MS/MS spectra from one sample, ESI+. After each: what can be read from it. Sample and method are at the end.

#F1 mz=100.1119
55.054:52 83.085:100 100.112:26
Composition C6H14N+; not identified further. (p = 1.00). RT = 71 s.
Assigned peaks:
  55.054 = C4H7+ loss of C2H7N
  83.085 = C6H11+ loss of NH3
  100.112 = C6H14N+ precursor

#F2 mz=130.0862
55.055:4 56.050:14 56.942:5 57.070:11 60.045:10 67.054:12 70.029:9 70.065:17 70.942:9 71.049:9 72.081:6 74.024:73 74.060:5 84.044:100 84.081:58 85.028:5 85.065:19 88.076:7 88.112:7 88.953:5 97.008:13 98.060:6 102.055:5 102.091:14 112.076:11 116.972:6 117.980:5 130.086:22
Composition C6H12NO2+; not identified further. Likely class: Carboxylic acids and derivatives. (p = 1.00). RT = 115 s.
Possible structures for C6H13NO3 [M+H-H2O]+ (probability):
  CC(C)C(O)C(N)C(=O)O 6%
  Hydroxyisoleucine, CC(O)C(C)C(N)C(=O)O 4%
  none of these 90%
Assigned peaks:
  55.055 = C4H7+ loss of C2H5NO2
  56.050 = C3H6N+ loss of C3H6O2
  57.070 = C4H9+ loss of C2H3NO2
  60.045 = C2H6NO+ loss of C4H6O
  67.054 = C5H7+ loss of CH5NO2
  70.029 = C3H4NO+ loss of C3H8O
  70.065 = C4H8N+ loss of C2H4O2
  71.049 = C4H7O+ loss of C2H5NO
  72.081 = C4H10N+ loss of C2H2O2
  74.024 = C2H4NO2+ loss of C4H8
  74.060 = C3H8NO+ loss of C3H4O
  84.044 = C4H6NO+ loss of C2H6O
  84.081 = C5H10N+ loss of CH2O2
  85.028 = C4H5O2+ loss of C2H7N
  85.065 = C5H9O+ loss of CH3NO
  88.076 = C4H10NO+ loss of C2H2O
  98.060 = C5H8NO+ loss of CH4O
  102.055 = C4H8NO2+ loss of C2H4
  102.091 = C5H12NO+ loss of CO
  112.076 = C6H10NO+ loss of H2O
  130.086 = C6H12NO2+ precursor

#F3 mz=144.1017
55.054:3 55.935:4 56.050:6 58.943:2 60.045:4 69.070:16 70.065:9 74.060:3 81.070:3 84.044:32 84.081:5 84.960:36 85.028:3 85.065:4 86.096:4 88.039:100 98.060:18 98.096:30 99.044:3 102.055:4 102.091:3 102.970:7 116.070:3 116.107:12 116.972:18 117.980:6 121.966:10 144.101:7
Composition C7H14NO2+; not identified further. (p = 0.99). RT = 119 s.
Assigned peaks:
  56.050 = C3H6N+ loss of C4H8O2
  60.045 = C2H6NO+ loss of C5H8O
  69.070 = C5H9+ loss of C2H5NO2
  70.065 = C4H8N+ loss of C3H6O2
  84.044 = C4H6NO+ loss of C3H8O
  84.081 = C5H10N+ loss of C2H4O2
  86.096 = C5H12N+ loss of C2H2O2
  88.039 = C3H6NO2+ loss of C4H8
  98.060 = C5H8NO+ loss of C2H6O
  98.096 = C6H12N+ loss of CH2O2
  102.055 = C4H8NO2+ loss of C3H6
  116.107 = C6H14NO+ loss of CO
  144.101 = C7H14NO2+ precursor

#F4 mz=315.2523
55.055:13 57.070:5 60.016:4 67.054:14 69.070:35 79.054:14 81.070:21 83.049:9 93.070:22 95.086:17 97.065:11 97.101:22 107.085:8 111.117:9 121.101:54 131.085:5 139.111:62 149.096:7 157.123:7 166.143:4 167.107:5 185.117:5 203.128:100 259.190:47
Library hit: Dibutyl sebacate; C18H34O4; [M+H]+; CCCCOC(=O)CCCCCCCCC(=O)OCCCC. (Lipids and lipid-like molecules / Fatty Acyls). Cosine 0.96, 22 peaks. RT = 101 s.
Assigned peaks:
  55.055 = C4H7+
  57.070 = C4H9+ from *CCCC
  67.054 = C5H7+
  69.070 = C5H9+
  79.054 = C6H7+
  81.070 = C6H9+
  83.049 = C5H7O+
  93.070 = C7H9+
  95.086 = C7H11+
  97.065 = C6H9O+
  97.101 = C7H13+
  107.085 = C8H11+
  111.117 = C8H15+
  121.101 = C9H13+ loss of C9H22O4
  131.085 = C10H11+ loss of C8H24O4
  139.111 = C9H15O+ loss of C9H20O3
  149.096 = C10H13O+ loss of C8H22O3
  157.123 = C9H17O2+ from *CCCCC(=O)OCCCC
  167.107 = C10H15O2+ loss of C8H20O2
  185.117 = C10H17O3+ loss of C8H18O
  203.128 = C10H19O4+ loss of C8H16
  259.190 = C14H27O4+ from *OC(=O)CCCCCCCCC(=O)OCCCC

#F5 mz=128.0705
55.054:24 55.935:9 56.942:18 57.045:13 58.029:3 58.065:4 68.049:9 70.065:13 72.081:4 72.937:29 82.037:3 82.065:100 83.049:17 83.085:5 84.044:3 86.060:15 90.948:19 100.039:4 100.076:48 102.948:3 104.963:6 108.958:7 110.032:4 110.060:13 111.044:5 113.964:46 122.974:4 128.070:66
Composition C6H10NO2+; not identified further. (p = 1.00). RT = 112 s.
Assigned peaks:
  55.054 = C4H7+ loss of C2H3NO2
  58.065 = C3H8N+ loss of C3H2O2
  68.049 = C4H6N+ loss of C2H4O2
  70.065 = C4H8N+ loss of C2H2O2
  72.081 = C4H10N+ loss of C2O2
  82.065 = C5H8N+ loss of CH2O2
  83.049 = C5H7O+ loss of CH3NO
  86.060 = C4H8NO+ loss of C2H2O
  100.076 = C5H10NO+ loss of CO
  110.060 = C6H8NO+ loss of H2O
  111.044 = C6H7O2+ loss of NH3
  128.070 = C6H10NO2+ precursor

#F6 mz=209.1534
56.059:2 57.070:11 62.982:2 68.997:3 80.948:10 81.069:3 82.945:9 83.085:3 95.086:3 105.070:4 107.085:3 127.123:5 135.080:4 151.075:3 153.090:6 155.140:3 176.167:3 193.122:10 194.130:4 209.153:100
Composition C13H21O2+; not identified further. (p = 0.94). RT = 66 s.
Assigned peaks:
  57.070 = C4H9+ loss of C9H12O2
  68.997 = C3HO2+ loss of C10H20
  81.069 = C6H9+ loss of C7H12O2
  83.085 = C6H11+ loss of C7H10O2
  105.070 = C8H9+ loss of C5H12O2
  107.085 = C8H11+ loss of C5H10O2
  135.080 = C9H11O+ loss of C4H10O
  151.075 = C9H11O2+ loss of C4H10
  153.090 = C9H13O2+ loss of C4H8
  193.122 = C12H17O2+ loss of CH4
  194.130 = C12H18O2+•
  209.153 = C13H21O2+ precursor

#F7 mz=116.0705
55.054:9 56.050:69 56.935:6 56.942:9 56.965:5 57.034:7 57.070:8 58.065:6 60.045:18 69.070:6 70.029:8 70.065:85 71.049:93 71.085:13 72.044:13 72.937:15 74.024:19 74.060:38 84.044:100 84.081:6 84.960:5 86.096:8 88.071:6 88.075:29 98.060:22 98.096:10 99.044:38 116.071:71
Composition C5H10NO2+; not identified further. (p = 1.00). RT = 121 s.
Assigned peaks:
  55.054 = C4H7+ loss of CH3NO2
  56.050 = C3H6N+ loss of C2H4O2
  57.034 = C3H5O+ loss of C2H5NO
  57.070 = C4H9+ loss of CHNO2
  58.065 = C3H8N+ loss of C2H2O2
  60.045 = C2H6NO+ loss of C3H4O
  70.029 = C3H4NO+ loss of C2H6O
  70.065 = C4H8N+ loss of CH2O2
  71.049 = C4H7O+ loss of CH3NO
  72.044 = C3H6NO+ loss of C2H4O
  74.024 = C2H4NO2+ loss of C3H6
  74.060 = C3H8NO+ loss of C2H2O
  84.044 = C4H6NO+ loss of CH4O
  88.075 = C4H10NO+ loss of CO
  98.060 = C5H8NO+ loss of H2O
  99.044 = C5H7O2+ loss of NH3
  116.071 = C5H10NO2+ precursor

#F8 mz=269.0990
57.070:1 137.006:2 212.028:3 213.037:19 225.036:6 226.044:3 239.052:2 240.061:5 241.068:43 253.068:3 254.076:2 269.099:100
[M+H]+, C17H16OS, CCc1cc(CC)c2sc3ccccc3c(=O)c2c1, 2,4-Diethyl-thioxanthen-9-one [level 2]. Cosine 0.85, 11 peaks. RT = 64 s.
Assigned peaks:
  137.006 = C7H5OS+ loss of C10H12
  213.037 = C13H9OS+ loss of C4H8
  225.036 = C14H9OS+ loss of C3H8
  239.052 = C15H11OS+ loss of C2H6
  240.061 = C15H12OS+•
  241.068 = C15H13OS+ loss of C2H4
  253.068 = C16H13OS+ loss of CH4
  269.099 = C17H17OS+ precursor

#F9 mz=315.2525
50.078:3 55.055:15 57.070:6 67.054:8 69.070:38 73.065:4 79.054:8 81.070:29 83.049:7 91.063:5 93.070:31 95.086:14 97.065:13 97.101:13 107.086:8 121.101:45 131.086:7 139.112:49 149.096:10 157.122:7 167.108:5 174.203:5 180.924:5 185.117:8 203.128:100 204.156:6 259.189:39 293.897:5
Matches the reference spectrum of Dibutyl sebacate. Formula C18H34O4, ion [M+H]+, structure CCCCOC(=O)CCCCCCCCC(=O)OCCCC. Compound class: Lipids and lipid-like molecules / Fatty Acyls. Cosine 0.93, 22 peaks. RT = 125 s.
Assigned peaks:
  55.055 = C4H7+
  57.070 = C4H9+ from *CCCC
  67.054 = C5H7+
  69.070 = C5H9+
  73.065 = C4H9O+ from *OCCCC
  79.054 = C6H7+
  81.070 = C6H9+
  83.049 = C5H7O+
  93.070 = C7H9+
  95.086 = C7H11+
  97.065 = C6H9O+
  97.101 = C7H13+
  107.086 = C8H11+
  121.101 = C9H13+ loss of C9H22O4
  131.086 = C10H11+ loss of C8H24O4
  139.112 = C9H15O+ loss of C9H20O3
  149.096 = C10H13O+ loss of C8H22O3
  157.122 = C9H17O2+ from *CCCCC(=O)OCCCC
  185.117 = C10H17O3+ loss of C8H18O
  203.128 = C10H19O4+ loss of C8H16
  259.189 = C14H27O4+ from *OC(=O)CCCCCCCCC(=O)OCCCC

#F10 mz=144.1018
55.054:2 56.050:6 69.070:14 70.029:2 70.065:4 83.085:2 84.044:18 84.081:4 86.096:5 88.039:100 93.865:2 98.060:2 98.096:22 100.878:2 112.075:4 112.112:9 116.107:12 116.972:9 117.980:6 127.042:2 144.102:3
Composition C7H14NO2+; not identified further. (p = 0.98). RT = 71 s.
Assigned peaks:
  56.050 = C3H6N+ loss of C4H8O2
  69.070 = C5H9+ loss of C2H5NO2
  70.065 = C4H8N+ loss of C3H6O2
  84.044 = C4H6NO+ loss of C3H8O
  86.096 = C5H12N+ loss of C2H2O2
  88.039 = C3H6NO2+ loss of C4H8
  98.096 = C6H12N+ loss of CH2O2
  116.107 = C6H14NO+ loss of CO
  144.102 = C7H14NO2+ precursor

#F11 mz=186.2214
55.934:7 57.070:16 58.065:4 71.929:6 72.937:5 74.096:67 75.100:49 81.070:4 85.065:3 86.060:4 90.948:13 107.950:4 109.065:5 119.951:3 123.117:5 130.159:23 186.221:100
Composition C12H28N+; not identified further. Likely class: Organonitrogen compounds. (p = 1.00). RT = 74 s.
Assigned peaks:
  57.070 = C4H9+ loss of C8H19N
  58.065 = C3H8N+ loss of C9H20
  74.096 = C4H12N+ loss of C8H16
  130.159 = C8H20N+ loss of C4H8
  186.221 = C12H28N+ precursor

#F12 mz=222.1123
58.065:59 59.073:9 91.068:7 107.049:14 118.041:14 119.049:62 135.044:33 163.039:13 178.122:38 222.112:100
Composition C12H16NO3+; not identified further. (p = 1.00). RT = 125 s.
Assigned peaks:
  58.065 = C3H8N+ loss of C9H8O3
  107.049 = C7H7O+ loss of C5H9NO2
  118.041 = C8H6O+•
  119.049 = C8H7O+ loss of C4H9NO2
  135.044 = C8H7O2+ loss of C4H9NO
  163.039 = C9H7O3+ loss of C3H9N
  178.122 = C11H16NO+ loss of CO2
  222.112 = C12H16NO3+ precursor

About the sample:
MS platform: Q Exactive
Study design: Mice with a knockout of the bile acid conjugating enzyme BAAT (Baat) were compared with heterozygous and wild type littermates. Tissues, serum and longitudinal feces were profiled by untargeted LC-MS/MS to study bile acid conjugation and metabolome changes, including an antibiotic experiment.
Run details: run type: blank
Project: BAAT knockout mouse metabolome
Accession: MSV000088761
